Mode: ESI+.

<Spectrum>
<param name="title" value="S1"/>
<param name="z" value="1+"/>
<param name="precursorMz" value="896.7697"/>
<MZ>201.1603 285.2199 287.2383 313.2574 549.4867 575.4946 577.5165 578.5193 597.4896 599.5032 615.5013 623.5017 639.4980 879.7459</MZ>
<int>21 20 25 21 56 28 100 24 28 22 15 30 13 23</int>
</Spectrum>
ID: [M+NH4]+ of TG 54:6, C57H98O6 (rule-based lipid annotation). RT = 63.5 min

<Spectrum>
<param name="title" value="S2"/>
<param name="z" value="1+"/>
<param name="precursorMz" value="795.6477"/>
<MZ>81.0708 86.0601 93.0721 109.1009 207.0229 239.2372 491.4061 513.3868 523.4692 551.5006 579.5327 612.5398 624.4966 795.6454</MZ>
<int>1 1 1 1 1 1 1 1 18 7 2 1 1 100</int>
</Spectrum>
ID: Ion formula probably C49H88NaO6+. RT = 62.8 min

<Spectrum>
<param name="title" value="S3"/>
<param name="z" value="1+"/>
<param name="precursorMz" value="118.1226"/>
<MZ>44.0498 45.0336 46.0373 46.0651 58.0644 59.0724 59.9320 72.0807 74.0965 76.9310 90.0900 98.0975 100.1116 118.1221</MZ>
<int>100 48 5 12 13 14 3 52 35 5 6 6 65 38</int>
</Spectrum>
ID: [M+H]+, C6H15NO, CCN(CC)CCO, N,N-Diethylethanolamine [level 2]. RT = 63.1 min

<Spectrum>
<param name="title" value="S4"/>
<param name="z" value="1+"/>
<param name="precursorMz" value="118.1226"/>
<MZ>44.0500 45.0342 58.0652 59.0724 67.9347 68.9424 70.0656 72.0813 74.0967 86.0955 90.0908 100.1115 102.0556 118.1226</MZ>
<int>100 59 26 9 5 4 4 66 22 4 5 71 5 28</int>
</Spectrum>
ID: C6H15NO, seen as [M+H]+. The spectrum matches N,N-Diethylethanolamine, CCN(CC)CCO (MSI level 2). RT = 63.1 min

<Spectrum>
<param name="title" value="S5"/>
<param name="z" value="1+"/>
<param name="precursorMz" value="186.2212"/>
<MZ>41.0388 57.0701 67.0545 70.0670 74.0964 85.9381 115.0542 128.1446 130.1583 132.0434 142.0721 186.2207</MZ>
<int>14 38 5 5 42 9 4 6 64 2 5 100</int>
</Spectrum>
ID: The ion is C12H28N+. Likely class: Organonitrogen compounds. RT = 64.2 min

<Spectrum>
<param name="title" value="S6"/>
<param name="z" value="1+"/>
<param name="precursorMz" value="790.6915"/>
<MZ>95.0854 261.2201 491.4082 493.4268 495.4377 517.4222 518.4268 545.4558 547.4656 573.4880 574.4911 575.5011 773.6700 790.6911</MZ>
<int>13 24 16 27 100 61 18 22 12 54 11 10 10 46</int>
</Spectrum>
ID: [M+NH4]+ of TG 46:3, C49H88O6 (rule-based lipid annotation). RT = 63.8 min

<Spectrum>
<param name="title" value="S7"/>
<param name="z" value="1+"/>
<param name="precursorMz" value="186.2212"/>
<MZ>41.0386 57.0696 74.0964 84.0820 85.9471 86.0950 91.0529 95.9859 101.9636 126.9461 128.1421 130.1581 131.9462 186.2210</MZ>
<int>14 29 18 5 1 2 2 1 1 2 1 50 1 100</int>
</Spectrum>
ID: The ion is C12H28N+. Likely class: Organonitrogen compounds. RT = 63.6 min

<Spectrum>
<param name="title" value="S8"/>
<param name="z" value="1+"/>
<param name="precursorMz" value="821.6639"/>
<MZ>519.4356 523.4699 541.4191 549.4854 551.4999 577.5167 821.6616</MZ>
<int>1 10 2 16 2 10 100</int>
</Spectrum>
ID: No annotation. RT = 64.9 min

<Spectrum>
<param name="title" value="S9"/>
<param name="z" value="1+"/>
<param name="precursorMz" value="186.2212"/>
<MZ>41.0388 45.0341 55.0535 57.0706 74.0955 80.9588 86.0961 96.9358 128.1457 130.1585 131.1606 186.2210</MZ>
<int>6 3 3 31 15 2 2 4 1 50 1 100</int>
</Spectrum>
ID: The ion is C12H28N+. Likely class: Organonitrogen compounds. RT = 64.7 min

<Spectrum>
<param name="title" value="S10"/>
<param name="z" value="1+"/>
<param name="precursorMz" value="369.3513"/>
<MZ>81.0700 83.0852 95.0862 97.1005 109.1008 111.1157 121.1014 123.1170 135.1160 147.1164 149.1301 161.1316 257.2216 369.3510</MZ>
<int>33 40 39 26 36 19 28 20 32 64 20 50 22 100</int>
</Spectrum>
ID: The ion is C27H45+. Likely class: Steroids and steroid derivatives. RT = 62.9 min

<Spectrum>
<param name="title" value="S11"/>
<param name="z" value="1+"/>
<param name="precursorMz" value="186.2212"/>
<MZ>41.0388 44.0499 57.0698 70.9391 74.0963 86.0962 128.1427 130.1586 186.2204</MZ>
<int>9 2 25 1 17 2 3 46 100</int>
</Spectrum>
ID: Tributylamine, C12H27N, [M+H]+, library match (level 2). SMILES C(CC)CN(CCCC)CCCC. RT = 63.1 min

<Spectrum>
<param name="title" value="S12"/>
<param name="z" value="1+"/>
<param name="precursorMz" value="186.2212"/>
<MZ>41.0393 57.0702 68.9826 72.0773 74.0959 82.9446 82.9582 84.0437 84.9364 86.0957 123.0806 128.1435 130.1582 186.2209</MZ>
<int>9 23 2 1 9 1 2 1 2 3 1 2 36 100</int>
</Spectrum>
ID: The ion is C12H28N+. Likely class: Organonitrogen compounds. RT = 64.8 min

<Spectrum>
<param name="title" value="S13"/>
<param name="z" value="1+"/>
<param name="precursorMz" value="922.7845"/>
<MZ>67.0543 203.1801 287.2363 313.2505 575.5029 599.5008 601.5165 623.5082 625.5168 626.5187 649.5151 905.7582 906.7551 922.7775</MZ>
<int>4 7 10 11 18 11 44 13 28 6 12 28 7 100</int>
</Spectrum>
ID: The ion is best explained as C59H104NO6+. RT = 64.4 min

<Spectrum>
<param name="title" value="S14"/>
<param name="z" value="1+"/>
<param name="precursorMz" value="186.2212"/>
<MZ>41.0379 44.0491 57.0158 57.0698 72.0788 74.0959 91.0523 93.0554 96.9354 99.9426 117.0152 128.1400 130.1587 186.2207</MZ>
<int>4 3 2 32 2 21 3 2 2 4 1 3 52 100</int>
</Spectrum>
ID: The ion is C12H28N+. RT = 64.2 min

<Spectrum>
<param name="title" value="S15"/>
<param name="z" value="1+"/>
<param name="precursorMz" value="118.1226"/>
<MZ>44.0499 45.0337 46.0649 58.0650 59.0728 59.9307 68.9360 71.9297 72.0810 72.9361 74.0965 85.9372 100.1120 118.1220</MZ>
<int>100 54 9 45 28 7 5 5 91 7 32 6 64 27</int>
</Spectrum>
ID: Neutral formula C6H15NO ([M+H]+); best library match N,N-Diethylethanolamine, SMILES CCN(CC)CCO. RT = 64.2 min

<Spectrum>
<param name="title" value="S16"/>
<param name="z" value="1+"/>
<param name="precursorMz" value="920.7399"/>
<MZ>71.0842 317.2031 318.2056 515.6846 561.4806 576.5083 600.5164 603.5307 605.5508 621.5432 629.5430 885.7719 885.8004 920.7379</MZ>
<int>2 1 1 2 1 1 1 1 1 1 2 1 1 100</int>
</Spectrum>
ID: No annotation. RT = 63.9 min

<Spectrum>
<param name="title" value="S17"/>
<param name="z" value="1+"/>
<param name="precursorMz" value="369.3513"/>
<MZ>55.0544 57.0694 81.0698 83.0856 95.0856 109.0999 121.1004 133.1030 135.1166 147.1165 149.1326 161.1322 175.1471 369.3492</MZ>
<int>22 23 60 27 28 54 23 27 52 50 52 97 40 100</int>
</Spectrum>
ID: The ion is C27H45+. Likely class: Steroids and steroid derivatives. RT = 62.9 min.
Chance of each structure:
- 18% Cholestan-3-One, CC(C)CCCC(C)C1CCC2C3CCC4CC(=O)CCC4(C)C3CCC12C as [M+H-H2O]+
- 7% 5-beta-cholestan-3-beta,6-beta-diol, CC(C)CCCC(C)C1CCC2C3CC(O)C4CC(O)CCC4(C)C3CCC12C as [M+H-2H2O]+
- 6% 5beta-cholestane-3alpha,7alpha-diol, CC(C)CCCC(C)C1CCC2C3C(O)CC4CC(O)CCC4(C)C3CCC12C as [M+H-2H2O]+
- 6% 5alpha-Hydroxycholesterol, CC(C)CCCC(C)C1CCC2C3CCC4(O)CC(O)CCC4(C)C3CCC12C as [M+H-2H2O]+
- 5% CC(C)CCCC(C)C1CCC2C3CCC4CC(O)CC(O)C4(C)C3CCC12C as [M+H-2H2O]+
- 58% other

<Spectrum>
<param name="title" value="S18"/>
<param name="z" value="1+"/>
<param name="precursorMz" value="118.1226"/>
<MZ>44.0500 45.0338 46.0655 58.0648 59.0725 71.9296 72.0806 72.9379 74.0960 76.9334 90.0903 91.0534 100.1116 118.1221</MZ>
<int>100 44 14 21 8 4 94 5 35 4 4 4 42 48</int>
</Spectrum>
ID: C6H15NO, seen as [M+H]+. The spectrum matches N,N-Diethylethanolamine, CCN(CC)CCO (MSI level 2). (Organonitrogen compounds). RT = 63.7 min

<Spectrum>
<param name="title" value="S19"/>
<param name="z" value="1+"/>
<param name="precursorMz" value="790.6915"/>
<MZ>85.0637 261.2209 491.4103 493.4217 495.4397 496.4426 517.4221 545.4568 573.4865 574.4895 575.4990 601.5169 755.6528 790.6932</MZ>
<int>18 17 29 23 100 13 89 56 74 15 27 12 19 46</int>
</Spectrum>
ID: triacylglycerol; TG 46:3; C49H88O6; [M+NH4]+. Only the total of carbons and double bonds is known. RT = 63.8 min

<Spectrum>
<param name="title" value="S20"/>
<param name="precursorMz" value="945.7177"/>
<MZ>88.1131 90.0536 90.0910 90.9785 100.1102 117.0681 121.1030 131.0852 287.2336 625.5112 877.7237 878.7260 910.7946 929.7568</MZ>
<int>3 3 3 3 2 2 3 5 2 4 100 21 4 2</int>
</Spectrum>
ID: No annotation. RT = 63.4 min

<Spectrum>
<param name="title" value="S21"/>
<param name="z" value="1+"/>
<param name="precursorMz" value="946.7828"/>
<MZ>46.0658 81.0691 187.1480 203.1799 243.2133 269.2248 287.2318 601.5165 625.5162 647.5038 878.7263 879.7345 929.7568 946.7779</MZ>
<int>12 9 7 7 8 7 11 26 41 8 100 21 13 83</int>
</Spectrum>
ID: Unassigned. RT = 63.3 min

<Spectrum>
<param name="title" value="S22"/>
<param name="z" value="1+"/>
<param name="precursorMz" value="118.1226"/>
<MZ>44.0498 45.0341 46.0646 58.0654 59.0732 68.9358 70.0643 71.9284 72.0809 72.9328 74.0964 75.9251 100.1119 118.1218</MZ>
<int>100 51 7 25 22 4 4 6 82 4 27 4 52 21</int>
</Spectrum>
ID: Neutral formula C6H15NO ([M+H]+); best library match N,N-Diethylethanolamine, SMILES CCN(CC)CCO. (Organonitrogen compounds). RT = 63.7 min

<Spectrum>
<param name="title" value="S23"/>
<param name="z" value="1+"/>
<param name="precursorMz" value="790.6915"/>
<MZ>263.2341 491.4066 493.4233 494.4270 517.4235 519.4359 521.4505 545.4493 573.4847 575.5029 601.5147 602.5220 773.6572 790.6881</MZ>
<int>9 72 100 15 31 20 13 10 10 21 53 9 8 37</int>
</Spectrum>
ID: Lipid: TG 46:3 (C49H88O6, [M+NH4]+). RT = 63.3 min

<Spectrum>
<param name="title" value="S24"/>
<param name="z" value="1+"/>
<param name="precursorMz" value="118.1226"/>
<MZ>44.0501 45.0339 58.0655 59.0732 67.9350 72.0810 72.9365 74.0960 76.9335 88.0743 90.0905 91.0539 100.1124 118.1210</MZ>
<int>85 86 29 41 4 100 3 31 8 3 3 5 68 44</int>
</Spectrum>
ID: Neutral formula C6H15NO ([M+H]+); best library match N,N-Diethylethanolamine, SMILES CCN(CC)CCO. Class: Organic nitrogen compounds / Organonitrogen compounds. RT = 64.2 min

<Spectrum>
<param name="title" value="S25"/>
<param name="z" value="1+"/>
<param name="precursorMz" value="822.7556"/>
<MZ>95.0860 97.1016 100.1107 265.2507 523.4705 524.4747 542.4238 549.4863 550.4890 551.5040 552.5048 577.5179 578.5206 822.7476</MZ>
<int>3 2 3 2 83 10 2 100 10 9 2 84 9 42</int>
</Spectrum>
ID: triacylglycerol; TG 48:1; C51H96O6; [M+NH4]+. RT = 64.9 min

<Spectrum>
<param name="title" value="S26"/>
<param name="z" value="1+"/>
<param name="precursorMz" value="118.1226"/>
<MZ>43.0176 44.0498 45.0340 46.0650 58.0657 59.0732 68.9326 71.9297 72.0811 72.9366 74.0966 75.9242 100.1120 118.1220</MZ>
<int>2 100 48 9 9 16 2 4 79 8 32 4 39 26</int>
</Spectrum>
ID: Level 2: N,N-Diethylethanolamine | C6H15NO | [M+H]+ | C(CO)N(CC)CC. Compound class: Organonitrogen compounds. RT = 64.8 min

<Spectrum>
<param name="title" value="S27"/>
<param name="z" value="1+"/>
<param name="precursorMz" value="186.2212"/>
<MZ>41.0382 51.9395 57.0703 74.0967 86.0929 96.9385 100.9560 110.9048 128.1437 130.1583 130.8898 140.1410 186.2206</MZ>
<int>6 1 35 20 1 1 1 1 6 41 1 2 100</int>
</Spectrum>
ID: The ion is C12H28N+. RT = 63.6 min

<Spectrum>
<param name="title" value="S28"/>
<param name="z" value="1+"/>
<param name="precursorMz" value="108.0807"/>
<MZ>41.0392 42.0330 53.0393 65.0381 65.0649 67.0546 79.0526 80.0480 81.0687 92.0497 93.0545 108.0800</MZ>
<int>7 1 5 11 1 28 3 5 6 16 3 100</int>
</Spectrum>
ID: 2,6-Dimethylpyridine, C7H9N, [M+H]+, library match (level 2). SMILES c1cc(C)nc(C)c1 The spectrum does not separate it from 3,5-Dimethylpyridine (Cc1cncc(C)c1). RT = 64.4 min

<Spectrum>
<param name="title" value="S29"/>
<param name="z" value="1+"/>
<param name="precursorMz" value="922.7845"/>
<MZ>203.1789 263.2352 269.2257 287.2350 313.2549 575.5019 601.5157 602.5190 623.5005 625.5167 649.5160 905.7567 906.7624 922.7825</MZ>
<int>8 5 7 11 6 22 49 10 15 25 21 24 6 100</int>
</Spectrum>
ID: [M+NH4]+ of TG 56:7, C59H100O6 (rule-based lipid annotation). RT = 64.9 min

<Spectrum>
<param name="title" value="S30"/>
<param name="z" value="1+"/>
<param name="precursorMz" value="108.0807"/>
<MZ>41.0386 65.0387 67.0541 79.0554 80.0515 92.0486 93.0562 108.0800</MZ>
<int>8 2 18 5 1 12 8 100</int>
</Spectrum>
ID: [M+H]+ of 2,6-Dimethylpyridine (C7H9N); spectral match. Cc1cccc(C)n1 Alternative with the same formula: 3,5-Dimethylpyridine (Cc1cncc(C)c1). RT = 63.8 min

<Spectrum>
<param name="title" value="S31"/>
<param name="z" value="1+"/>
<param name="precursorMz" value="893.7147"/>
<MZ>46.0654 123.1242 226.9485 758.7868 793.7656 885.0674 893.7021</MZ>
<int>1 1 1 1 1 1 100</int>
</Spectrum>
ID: No confident match or formula. RT = 63.4 min

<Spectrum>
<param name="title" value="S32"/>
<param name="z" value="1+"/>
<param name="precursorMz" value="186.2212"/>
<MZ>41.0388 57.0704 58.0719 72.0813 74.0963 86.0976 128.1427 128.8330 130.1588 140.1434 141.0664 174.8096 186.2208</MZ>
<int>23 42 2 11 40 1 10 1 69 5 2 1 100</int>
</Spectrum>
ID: The ion is C12H28N+. Likely class: Organonitrogen compounds. RT = 63.1 min

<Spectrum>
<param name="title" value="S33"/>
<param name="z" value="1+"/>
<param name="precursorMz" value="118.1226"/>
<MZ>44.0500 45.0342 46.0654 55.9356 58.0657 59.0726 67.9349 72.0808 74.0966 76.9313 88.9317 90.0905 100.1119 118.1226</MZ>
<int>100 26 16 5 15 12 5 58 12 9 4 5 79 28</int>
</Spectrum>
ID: Putatively N,N-Diethylethanolamine (C6H15NO, [M+H]+): CCN(CC)CCO. Compound class: Organic nitrogen compounds > Organonitrogen compounds. RT = 64.8 min

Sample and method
Source: Homo sapiens
Acquired on: 6545 Q-TOF LC/MS
Title: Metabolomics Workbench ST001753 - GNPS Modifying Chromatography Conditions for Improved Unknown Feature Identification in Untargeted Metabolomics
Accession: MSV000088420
